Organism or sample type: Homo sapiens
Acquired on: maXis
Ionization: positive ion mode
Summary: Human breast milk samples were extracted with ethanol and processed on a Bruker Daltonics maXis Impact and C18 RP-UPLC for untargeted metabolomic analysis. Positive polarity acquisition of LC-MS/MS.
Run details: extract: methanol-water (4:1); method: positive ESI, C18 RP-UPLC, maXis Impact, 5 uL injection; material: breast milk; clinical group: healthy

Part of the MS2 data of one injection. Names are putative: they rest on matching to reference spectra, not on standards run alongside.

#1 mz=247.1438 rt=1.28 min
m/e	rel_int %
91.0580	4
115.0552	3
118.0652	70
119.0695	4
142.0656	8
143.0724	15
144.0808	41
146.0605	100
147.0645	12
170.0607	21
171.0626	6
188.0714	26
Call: The ion is C14H19N2O2+.
Peaks: 188.0714 = C11H10NO2+ (C3H9N lost) | 170.0607 = C11H8NO+ (C3H11NO lost) | 146.0605 = C9H8NO+ (C5H11NO lost) | 144.0808 = C10H10N+ (C4H9NO2 lost) | 143.0724 = C10H9N+• | 142.0656 = C10H8N+ (C4H11NO2 lost) | 118.0652 = C8H8N+ (C6H11NO2 lost)

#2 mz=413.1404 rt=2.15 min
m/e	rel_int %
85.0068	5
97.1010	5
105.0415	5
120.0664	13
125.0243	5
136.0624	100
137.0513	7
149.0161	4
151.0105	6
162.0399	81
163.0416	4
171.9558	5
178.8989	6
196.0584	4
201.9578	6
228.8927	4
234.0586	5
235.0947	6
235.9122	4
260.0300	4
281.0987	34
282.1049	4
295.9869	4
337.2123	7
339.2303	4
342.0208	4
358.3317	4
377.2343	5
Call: C15H20N6O8, [M+H]+: N6-Threonylcarbamoyladenosine or an isomer (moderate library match). CC(O)C(NC(=O)Nc1ncnc2c1ncn2C1OC(CO)C(O)C1O)C(=O)O.
Peaks: 162.0399 = C5H8NO5+ | 136.0624 = C5H6N5+ | 120.0664 = C4H10NO3+

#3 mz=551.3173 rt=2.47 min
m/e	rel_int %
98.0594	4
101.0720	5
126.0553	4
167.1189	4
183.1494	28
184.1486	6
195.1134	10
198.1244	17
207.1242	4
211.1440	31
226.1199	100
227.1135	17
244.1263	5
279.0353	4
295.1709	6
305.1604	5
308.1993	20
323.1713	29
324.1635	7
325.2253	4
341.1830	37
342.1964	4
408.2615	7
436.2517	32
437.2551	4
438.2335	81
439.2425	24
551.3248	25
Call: Ion C26H43N6O7+, likely [M+H]+ of C26H42N6O7; structure open. Class: Polypeptides.
Candidates for C26H42N6O7 [M+H]+, with the chance of each: 8% CCC(C)C(N)C(=O)N1CCCC1C(=O)N1CCCC1C(=O)NC(CCC(N)=O)C(=O)N1CCCC1C(=O)O (in silico) | 4% CC(C)CC(N)C(=O)N1CCCC1C(=O)N1CCCC1C(=O)NC(CCC(N)=O)C(=O)N1CCCC1C(=O)O (in silico) | 88% other
Peaks: 551.3248 = C26H43N6O7+ (precursor) | 438.2335 = C20H32N5O6+ (C6H11NO lost) | 408.2615 = C20H34N5O4+ (C6H9NO3 lost) | 341.1830 = C15H25N4O5+ | 323.1713 = C15H23N4O4+ | 295.1709 = C20H23O2+ | 244.1263 = C5H18N5O6+ | 211.1440 = C11H19N2O2+ | 198.1244 = C9H16N3O2+ | 195.1134 = C10H15N2O2+ | 183.1494 = C10H19N2O+ | 167.1189 = C9H15N2O+ | 126.0553 = C6H8NO2+ | 101.0720 = C4H9N2O+ | 98.0594 = C5H8NO+

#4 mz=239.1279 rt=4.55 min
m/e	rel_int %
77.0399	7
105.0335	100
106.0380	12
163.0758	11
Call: Ion C13H19O4+, likely [M+H]+ of C13H18O4; structure open. Class: Benzene and substituted derivatives.
Candidates for C13H18O4 [M+H]+, with the chance of each: 12% 1-(2-hydroxypropoxy)propan-2-yl benzoate, CC(O)COCC(C)OC(=O)c1ccccc1 | 9% 3-(3-hydroxypropoxy)propyl benzoate, O=C(OCCCOCCCO)c1ccccc1 | 8% 2-(2-hydroxypropoxy)propyl benzoate, CC(O)COC(C)COC(=O)c1ccccc1 | 5% 1-(1-hydroxypropan-2-yloxy)propan-2-yl benzoate, CC(CO)OCC(C)OC(=O)c1ccccc1 | 4% 2-(1-hydroxypropan-2-yloxy)propyl benzoate, CC(CO)OC(C)COC(=O)c1ccccc1 | 62% other
Peaks: 163.0758 = C10H11O2+ (C3H8O2 lost) | 105.0335 = C7H5O+ (C6H14O3 lost)

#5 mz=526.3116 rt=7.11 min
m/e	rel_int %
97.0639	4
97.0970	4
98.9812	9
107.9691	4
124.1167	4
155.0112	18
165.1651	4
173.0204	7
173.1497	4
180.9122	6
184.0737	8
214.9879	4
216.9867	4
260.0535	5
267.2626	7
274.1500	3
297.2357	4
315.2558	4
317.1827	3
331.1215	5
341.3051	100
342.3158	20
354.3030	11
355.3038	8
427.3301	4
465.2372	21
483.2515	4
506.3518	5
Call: The ion is C24H49NO9P+. Class: Glycerophospholipids.
Peaks: 341.3051 = C21H41O3+ (C3H8NO6P lost) | 260.0535 = C6H15NO8P+ | 184.0737 = C5H15NO4P+ | 173.0204 = C3H10O6P+ | 155.0112 = C3H8O5P+ | 97.0639 = C6H9O+

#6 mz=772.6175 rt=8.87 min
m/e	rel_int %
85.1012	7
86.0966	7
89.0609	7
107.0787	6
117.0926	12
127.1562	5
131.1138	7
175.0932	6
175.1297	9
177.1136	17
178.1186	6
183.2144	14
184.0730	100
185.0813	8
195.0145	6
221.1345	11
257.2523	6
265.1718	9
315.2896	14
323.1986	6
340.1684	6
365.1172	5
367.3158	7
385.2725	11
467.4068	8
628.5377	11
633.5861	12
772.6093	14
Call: Level 3: PC O-36:2 | C44H86NO7P | [M+H]+.
Peaks: 323.1986 = C15H32O5P+ | 315.2896 = C19H39O3+ | 185.0813 = C9H13O4+ | 184.0730 = C5H15NO4P+ | 86.0966 = C5H12N+ | 85.1012 = C6H13+

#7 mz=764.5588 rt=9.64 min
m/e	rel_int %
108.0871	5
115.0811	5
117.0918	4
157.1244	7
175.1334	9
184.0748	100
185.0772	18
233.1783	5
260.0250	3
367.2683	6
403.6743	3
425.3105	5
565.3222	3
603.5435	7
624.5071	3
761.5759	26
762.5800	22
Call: Level 3: PC O-36:6 | C44H78NO7P | [M+H]+.
Peaks: 184.0748 = C12H10NO+ | 175.1334 = C9H19O3+ | 117.0918 = C6H13O2+
